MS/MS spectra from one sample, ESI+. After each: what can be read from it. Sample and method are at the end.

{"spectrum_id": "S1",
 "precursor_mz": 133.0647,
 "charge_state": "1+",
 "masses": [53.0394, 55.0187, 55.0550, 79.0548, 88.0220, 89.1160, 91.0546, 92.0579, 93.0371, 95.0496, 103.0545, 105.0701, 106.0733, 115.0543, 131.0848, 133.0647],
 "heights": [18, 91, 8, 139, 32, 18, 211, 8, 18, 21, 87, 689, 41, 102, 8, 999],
 "annotation": ["", "C3H3O+ loss of C6H6", "", "C6H7+ loss of C3H2O", "", "", "C7H7+ loss of C2H2O", "", "", "", "C8H7+ loss of CH2O", "C8H9+ loss of CO", "", "C9H7+ loss of H2O", "", "C9H9O+ precursor"]}
Result: Composition C9H9O+; not identified further. Estimated probability 1.00. Elutes at 374 s. Energy setting: 55.

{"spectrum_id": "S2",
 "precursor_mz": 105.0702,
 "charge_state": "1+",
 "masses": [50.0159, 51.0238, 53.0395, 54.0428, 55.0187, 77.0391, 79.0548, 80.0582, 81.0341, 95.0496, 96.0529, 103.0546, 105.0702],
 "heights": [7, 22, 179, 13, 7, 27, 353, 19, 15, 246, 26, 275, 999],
 "annotation": ["", "C4H3+ loss of C4H6", "C4H5+ loss of C4H4", "", "", "C6H5+ loss of C2H4", "C6H7+ loss of C2H2", "", "", "", "", "", "C8H9+ precursor"]}
Result: Composition C8H9+; not identified further. Estimated probability 1.00. Elutes at 376 s. Energy setting: 55.

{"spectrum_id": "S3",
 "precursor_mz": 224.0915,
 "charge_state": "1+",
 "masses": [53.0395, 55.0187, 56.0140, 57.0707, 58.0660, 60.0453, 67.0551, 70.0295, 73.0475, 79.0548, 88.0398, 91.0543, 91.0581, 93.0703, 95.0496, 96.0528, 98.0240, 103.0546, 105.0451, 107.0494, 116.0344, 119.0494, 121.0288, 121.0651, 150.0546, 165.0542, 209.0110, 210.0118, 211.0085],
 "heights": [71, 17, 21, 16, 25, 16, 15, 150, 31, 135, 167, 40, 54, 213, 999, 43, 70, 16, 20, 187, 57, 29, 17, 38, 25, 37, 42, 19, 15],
 "annotation": ["C4H5+", "", "", "", "", "", "", "C3H4NO+", "", "C6H7+", "C3H6NO2+", "", "", "C7H9+", "C6H7O+", "", "C4H4NO2+", "", "", "C7H7O+", "C4H6NO3+", "", "", "", "", "", "", "", ""]}
Result: Ion C11H14NO4+, likely [M+H]+ of C11H13NO4; structure open. Estimated probability 0.96. Elutes at 376 s. Energy setting: 55.

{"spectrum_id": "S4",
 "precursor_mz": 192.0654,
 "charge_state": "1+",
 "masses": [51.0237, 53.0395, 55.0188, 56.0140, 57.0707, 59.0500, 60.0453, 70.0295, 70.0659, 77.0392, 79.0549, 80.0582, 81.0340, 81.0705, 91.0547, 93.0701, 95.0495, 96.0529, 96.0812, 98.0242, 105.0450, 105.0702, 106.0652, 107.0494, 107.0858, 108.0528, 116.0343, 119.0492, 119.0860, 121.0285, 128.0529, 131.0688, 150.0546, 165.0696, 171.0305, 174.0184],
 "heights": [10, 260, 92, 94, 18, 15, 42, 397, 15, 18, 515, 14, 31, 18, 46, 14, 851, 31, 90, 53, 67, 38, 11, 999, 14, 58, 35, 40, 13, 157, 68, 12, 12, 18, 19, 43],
 "annotation": ["", "C4H5+", "C3H3O+", "C2H2NO+", "", "", "C2H6NO+", "C3H4NO+", "", "", "C6H7+", "", "", "", "C7H7+", "", "C6H7O+ loss of C4H3NO2", "", "", "C4H4NO2+ loss of C6H6O", "", "", "", "C7H7O+ loss of C3H3NO2", "", "", "", "", "", "C7H5O2+ loss of C3H5NO", "", "", "", "", "", ""]}
Result: Ion C10H10NO3+, likely [M+H]+ of C10H9NO3; structure open. Estimated probability 0.94. Elutes at 379 s. Energy setting: 55.

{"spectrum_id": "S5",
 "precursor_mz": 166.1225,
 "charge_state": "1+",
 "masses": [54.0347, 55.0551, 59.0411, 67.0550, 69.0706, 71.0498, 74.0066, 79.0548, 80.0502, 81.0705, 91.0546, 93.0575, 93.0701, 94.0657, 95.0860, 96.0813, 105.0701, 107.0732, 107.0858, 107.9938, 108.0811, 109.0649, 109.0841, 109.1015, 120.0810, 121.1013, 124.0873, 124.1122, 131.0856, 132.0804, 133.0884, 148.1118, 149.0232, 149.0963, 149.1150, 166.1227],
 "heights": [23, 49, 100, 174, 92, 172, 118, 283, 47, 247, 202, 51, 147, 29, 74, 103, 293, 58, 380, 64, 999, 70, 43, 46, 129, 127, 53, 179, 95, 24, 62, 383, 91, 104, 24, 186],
 "annotation": ["", "C4H7+", "", "C5H7+ loss of C5H9NO", "C5H9+ loss of C5H7NO", "C4H7O+ loss of C6H9N", "", "C6H7+ loss of C4H9NO", "C5H6N+ loss of C5H10O", "C6H9+ loss of C4H7NO", "C7H7+ loss of C3H9NO", "", "C7H9+ loss of C3H7NO", "", "C7H11+ loss of C3H5NO", "C6H10N+ loss of C4H6O", "C8H9+ loss of C2H7NO", "", "C8H11+ loss of C2H5NO", "", "C7H10N+ loss of C3H6O", "C7H9O+ loss of C3H7N", "", "C8H13+ loss of C2H3NO", "C8H10N+ loss of C2H6O", "C9H13+ loss of CH3NO", "", "C8H14N+ loss of C2H2O", "C10H11+ loss of H2O + NH3", "", "", "C10H14N+ loss of H2O", "", "C10H13O+ loss of NH3", "", "C10H16NO+ precursor"]}
Result: Composition C10H16NO+; not identified further. Estimated probability 1.00. Elutes at 393 s. Energy setting: 55.

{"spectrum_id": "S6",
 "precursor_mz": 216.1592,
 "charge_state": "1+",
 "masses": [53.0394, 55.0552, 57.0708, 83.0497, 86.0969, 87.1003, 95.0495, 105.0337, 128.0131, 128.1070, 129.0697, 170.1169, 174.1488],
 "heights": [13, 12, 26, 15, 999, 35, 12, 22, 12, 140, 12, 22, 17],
 "annotation": ["", "", "", "", "C5H12N+", "", "", "", "", "C7H14NO+ (*CN(CCCC)C(C)=O)", "", "", ""]}
Result: C11H21NO3, seen as [M+H]+; assigned to Ethyl 3-(N-butylacetamido)propionate, CCCCN(CCC(=O)OCC)C(C)=O. Class: Carboxylic acids and derivatives. Estimated probability 0.90. Elutes at 401 s. Energy setting: 55.
Ranked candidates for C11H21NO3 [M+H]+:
0.90 Ethyl 3-(N-butylacetamido)propionate, CCCCN(CCC(=O)OCC)C(C)=O
0.10 none of these

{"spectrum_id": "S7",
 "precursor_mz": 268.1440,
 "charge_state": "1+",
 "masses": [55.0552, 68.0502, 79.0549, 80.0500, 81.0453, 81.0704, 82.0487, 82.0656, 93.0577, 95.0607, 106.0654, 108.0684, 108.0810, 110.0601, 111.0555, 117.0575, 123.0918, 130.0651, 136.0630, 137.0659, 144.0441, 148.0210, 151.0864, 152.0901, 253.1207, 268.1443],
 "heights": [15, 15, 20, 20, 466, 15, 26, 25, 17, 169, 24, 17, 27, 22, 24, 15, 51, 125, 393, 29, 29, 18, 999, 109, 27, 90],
 "annotation": ["", "", "", "", "C4H5N2+", "", "", "", "", "C5H7N2+", "", "", "", "", "", "", "C7H11N2+", "C9H8N+", "C7H8N2O+•", "", "", "", "C8H11N2O+", "", "", "C16H18N3O+ precursor"]}
Result: Ion C16H18N3O+, likely [M+H]+ of C16H17N3O; structure open. Class: Indoles and derivatives. Estimated probability 0.99. Elutes at 416 s. Energy setting: 55.
Ranked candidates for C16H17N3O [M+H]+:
0.44 6-(1H-indol-3-ylmethyl)-3-propan-2-yl-1H-pyrazin-2-one, CC(C)c1ncc(Cc2c[nH]c3ccccc23)[nH]c1=O
0.56 none of these

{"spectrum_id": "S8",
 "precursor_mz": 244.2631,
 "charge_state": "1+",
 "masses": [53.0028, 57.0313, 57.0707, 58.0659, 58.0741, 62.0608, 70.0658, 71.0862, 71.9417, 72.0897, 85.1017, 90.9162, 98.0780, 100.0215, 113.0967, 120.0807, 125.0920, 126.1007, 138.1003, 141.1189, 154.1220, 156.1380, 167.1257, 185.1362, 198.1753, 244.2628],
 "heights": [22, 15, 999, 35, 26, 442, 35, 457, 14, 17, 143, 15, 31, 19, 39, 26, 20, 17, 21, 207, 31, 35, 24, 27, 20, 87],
 "annotation": ["", "", "C4H9+", "", "", "C2H8NO+", "", "C5H11+", "", "", "C6H13+", "", "", "", "", "", "", "", "", "", "", "", "", "", "", "C15H34NO+ precursor"]}
Result: Ion C15H34NO+, likely [M+H]+ of C15H33NO; structure open. Estimated probability 0.96. Elutes at 417 s. Energy setting: 55.
Ranked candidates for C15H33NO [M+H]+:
0.15 2-(tridecan-2-ylamino)ethanol, CCCCCCCCCCCC(C)NCCO
0.85 none of these

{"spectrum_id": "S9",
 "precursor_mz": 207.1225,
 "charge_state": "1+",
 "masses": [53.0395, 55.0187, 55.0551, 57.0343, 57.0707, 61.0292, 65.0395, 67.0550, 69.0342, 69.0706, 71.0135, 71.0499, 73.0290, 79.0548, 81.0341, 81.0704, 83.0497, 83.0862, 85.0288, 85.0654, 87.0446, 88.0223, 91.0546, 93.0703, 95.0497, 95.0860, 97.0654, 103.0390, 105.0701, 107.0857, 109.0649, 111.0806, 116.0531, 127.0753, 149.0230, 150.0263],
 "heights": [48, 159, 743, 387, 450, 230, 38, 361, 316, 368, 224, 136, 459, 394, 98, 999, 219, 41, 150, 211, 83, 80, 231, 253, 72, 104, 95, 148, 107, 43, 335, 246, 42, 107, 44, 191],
 "annotation": ["C4H5+", "C3H3O+", "C4H7+", "C3H5O+", "C4H9+", "C2H5O2+", "", "C5H7+", "C4H5O+", "C5H9+", "C3H3O2+", "C4H7O+", "C3H5O2+", "C6H7+", "C5H5O+", "C6H9+", "C5H7O+", "C6H11+", "C4H5O2+", "C5H9O+", "C4H7O2+", "", "C7H7+", "C7H9+", "C6H7O+", "C7H11+", "C6H9O+", "C4H7O3+", "C8H9+", "C8H11+", "C7H9O+ loss of C2H10O4", "C7H11O+ loss of C2H8O4", "", "C7H11O2+ loss of C2H8O3", "", ""]}
Result: Ion C9H19O5+, likely [M+H]+ of C9H18O5; structure open. Estimated probability 0.94. Elutes at 419 s. Energy setting: 55.
Ranked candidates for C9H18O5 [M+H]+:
0.11 2-(hydroxymethyl)-6-propan-2-yloxane-3,4,5-triol, CC(C)C1OC(CO)C(O)C(O)C1O
0.04 2-(1,2-dihydroxyethyl)-5-propan-2-yloxolane-3,4-diol, CC(C)C1OC(C(O)CO)C(O)C1O
0.85 none of these

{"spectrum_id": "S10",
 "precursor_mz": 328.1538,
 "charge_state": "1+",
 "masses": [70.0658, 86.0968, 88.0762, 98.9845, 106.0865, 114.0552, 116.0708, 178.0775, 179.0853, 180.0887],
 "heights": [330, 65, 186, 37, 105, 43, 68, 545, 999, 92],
 "annotation": ["C4H8N+", "C5H12N+", "C4H10NO+", "", "C4H12NO2+", "C5H8NO2+", "C5H10NO2+", "C14H10+•", "C14H11+", ""]}
Result: Ion C19H22NO4+, likely [M+H]+ of C19H21NO4; structure open. Class: Fluorenes. Estimated probability 0.98. Elutes at 419 s. Energy setting: 55.
Ranked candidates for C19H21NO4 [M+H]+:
0.45 CC(O)C(CO)NC(=O)OCC1c2ccccc2-c2ccccc21
0.21 9H-fluoren-9-ylmethyl N,N-bis(2-hydroxyethyl)carbamate, O=C(OCC1c2ccccc2-c2ccccc21)N(CCO)CCO
0.34 none of these

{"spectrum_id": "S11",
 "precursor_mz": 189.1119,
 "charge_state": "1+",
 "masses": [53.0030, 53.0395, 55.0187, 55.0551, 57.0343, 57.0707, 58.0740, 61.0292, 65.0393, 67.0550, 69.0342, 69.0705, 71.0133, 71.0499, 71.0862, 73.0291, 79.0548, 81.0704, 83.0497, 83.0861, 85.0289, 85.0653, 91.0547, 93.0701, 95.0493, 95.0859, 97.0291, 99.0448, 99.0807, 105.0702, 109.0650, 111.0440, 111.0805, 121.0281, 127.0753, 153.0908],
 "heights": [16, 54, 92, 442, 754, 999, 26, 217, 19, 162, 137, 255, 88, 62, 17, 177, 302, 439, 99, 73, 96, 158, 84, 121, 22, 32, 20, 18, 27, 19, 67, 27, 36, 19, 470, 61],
 "annotation": ["", "C4H5+", "C3H3O+", "C4H7+", "C3H5O+", "C4H9+", "", "C2H5O2+", "", "C5H7+", "C4H5O+", "C5H9+", "C3H3O2+", "C4H7O+", "", "C3H5O2+", "C6H7+", "C6H9+", "C5H7O+", "C6H11+", "C4H5O2+", "C5H9O+", "C7H7+ loss of C2H10O4", "C7H9+ loss of C2H8O4", "", "", "", "", "", "", "C7H9O+ loss of C2H8O3", "", "", "", "C7H11O2+ loss of C2H6O2", "C9H13O2+ loss of 2 H2O"]}
Result: Composition C9H17O4+; not identified further. Estimated probability 0.99. Elutes at 421 s. Energy setting: 55.

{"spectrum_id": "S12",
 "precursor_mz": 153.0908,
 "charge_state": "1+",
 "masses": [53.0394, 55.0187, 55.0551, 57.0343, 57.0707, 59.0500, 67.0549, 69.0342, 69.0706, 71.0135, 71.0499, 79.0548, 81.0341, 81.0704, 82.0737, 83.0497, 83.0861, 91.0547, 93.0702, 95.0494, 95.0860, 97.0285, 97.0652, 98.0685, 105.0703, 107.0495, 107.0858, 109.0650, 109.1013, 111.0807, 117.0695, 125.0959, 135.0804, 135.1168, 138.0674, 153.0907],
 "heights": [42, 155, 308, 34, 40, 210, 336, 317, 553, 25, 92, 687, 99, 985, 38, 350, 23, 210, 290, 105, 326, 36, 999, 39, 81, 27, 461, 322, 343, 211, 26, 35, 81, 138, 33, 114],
 "annotation": ["C4H5+", "C3H3O+ loss of C6H10O", "C4H7+ loss of C5H6O2", "", "C4H9+ loss of C5H4O2", "C3H7O+ loss of C6H6O", "C5H7+ loss of C4H6O2", "C4H5O+ loss of C5H8O", "C5H9+ loss of C4H4O2", "", "C4H7O+ loss of C5H6O", "C6H7+ loss of C3H6O2", "C5H5O+ loss of C4H8O", "C6H9+ loss of C3H4O2", "", "C5H7O+ loss of C4H6O", "", "C7H7+ loss of C2H6O2", "C7H9+ loss of C2H4O2", "C6H7O+ loss of C3H6O", "C7H11+ loss of C2H2O2", "", "C6H9O+ loss of C3H4O", "", "C8H9+ loss of CH4O2", "", "C8H11+ loss of CH2O2", "C7H9O+ loss of C2H4O", "C8H13+ loss of CO2", "C7H11O+ loss of C2H2O", "", "", "C9H11O+ loss of H2O", "", "", "C9H13O2+ precursor"]}
Result: Composition C9H13O2+; not identified further. Estimated probability 1.00. Elutes at 422 s. Energy setting: 55.

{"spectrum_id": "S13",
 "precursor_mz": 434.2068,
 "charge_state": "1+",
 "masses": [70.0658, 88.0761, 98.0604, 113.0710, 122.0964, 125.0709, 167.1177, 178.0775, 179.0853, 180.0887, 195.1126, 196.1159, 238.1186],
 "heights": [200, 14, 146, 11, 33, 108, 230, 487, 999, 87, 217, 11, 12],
 "annotation": ["C4H8N+", "", "C5H8NO+", "", "", "C6H9N2O+", "C9H15N2O+", "C14H10+•", "C14H11+", "", "C10H15N2O2+", "", ""]}
Result: Ion C25H28N3O4+, likely [M+H]+ of C25H27N3O4; structure open. Class: Fluorenes. Estimated probability 0.78. Elutes at 429 s. Energy setting: 55.
Ranked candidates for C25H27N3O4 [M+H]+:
0.20 O=C(NCCCC1NC(=O)C2CCCN2C1=O)OCC1c2ccccc2-c2ccccc21 (in silico)
0.80 none of these

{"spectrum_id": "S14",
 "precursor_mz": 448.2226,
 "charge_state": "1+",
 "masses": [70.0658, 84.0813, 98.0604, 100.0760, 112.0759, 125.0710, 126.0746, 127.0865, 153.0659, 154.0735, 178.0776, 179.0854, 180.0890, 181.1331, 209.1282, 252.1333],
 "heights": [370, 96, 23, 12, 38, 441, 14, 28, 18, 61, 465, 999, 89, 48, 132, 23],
 "annotation": ["C4H8N+", "C5H10N+", "", "", "", "C6H9N2O+", "", "", "", "", "C14H10+•", "C14H11+", "", "C10H17N2O+", "C11H17N2O2+", ""]}
Result: Ion C26H30N3O4+, likely [M+H]+ of C26H29N3O4; structure open. Estimated probability 0.87. Elutes at 445 s. Energy setting: 55.
Ranked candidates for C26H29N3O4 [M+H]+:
0.16 O=C(NCCCCC1NC(=O)C2CCCN2C1=O)OCC1c2ccccc2-c2ccccc21 (in silico)
0.84 none of these

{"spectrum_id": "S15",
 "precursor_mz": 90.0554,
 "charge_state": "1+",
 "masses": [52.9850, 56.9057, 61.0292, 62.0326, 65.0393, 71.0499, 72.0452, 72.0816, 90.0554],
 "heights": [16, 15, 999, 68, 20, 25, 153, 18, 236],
 "annotation": ["", "", "C2H5O2+ loss of CH3N", "", "", "", "C3H6NO+ loss of H2O", "", "C3H8NO2+ precursor"]}
Result: Ion C3H8NO2+, likely [M+H]+ of C3H7NO2; structure open. Estimated probability 0.90. Elutes at 463 s. Energy setting: 55.
Ranked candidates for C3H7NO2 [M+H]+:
0.49 beta-Alanine, NCCC(=O)O
0.04 aminomethyl acetate, CC(=O)OCN
0.47 none of these

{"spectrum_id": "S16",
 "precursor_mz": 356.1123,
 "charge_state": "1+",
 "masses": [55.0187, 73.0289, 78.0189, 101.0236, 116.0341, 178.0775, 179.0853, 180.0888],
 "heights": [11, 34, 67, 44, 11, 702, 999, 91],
 "annotation": ["", "", "CH4NO3+", "C4H5O3+", "", "C14H10+•", "C14H11+", ""]}
Result: Best ion formula, uncertain: C19H18NO6+. Estimated probability 0.80. Elutes at 464 s. Energy setting: 55.

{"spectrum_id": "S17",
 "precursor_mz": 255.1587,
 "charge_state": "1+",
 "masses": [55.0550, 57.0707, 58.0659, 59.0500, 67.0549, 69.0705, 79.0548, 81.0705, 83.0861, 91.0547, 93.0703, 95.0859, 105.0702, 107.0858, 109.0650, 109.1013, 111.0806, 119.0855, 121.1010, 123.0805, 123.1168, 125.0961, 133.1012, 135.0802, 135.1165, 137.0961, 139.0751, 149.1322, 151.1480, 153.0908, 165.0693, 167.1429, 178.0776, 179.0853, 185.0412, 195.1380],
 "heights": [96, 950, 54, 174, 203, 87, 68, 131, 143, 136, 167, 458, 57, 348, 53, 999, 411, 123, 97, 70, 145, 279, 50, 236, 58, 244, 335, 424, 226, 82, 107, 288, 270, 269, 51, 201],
 "annotation": ["C4H7+", "C4H9+", "", "C3H7O+", "C5H7+", "C5H9+", "C6H7+", "C6H9+", "C6H11+", "C7H7+", "C7H9+", "C7H11+", "C8H9+", "C8H11+", "C7H9O+", "C8H13+", "C7H11O+", "C9H11+", "C9H13+", "C8H11O+", "C9H15+", "C8H13O+", "C10H13+", "C9H11O+", "C10H15+", "C9H13O+", "C8H11O2+", "C11H17+", "C11H19+", "C9H13O2+", "", "C11H19O+ loss of C3H4O3", "", "", "", "C12H19O2+ loss of C2H4O2"]}
Result: Ion C14H23O4+, likely [M+H]+ of C14H22O4; structure open. Estimated probability 0.91. Elutes at 470 s. Energy setting: 55.

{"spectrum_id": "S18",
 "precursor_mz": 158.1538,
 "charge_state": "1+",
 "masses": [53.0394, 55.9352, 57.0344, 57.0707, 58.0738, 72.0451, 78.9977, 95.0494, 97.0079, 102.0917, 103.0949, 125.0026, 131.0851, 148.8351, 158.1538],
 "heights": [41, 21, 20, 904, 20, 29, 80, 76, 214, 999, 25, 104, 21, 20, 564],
 "annotation": ["C4H5+", "", "", "C4H9+", "", "", "", "", "", "C5H12NO+ loss of C4H8", "", "", "", "", "C9H20NO+ precursor"]}
Result: Ion C9H20NO+, likely [M+H]+ of C9H19NO; structure open. Estimated probability 0.94. Elutes at 471 s. Energy setting: 55.

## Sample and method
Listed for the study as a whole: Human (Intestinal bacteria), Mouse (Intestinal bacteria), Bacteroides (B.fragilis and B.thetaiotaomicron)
Instrument: Thermo Q-Exactive HF
Run details: method: Fmoc-derivatization-LC-HRMS; material: culture medium supernatant; time: 24 h; treatment: 13C-labelled inulin tracer
Data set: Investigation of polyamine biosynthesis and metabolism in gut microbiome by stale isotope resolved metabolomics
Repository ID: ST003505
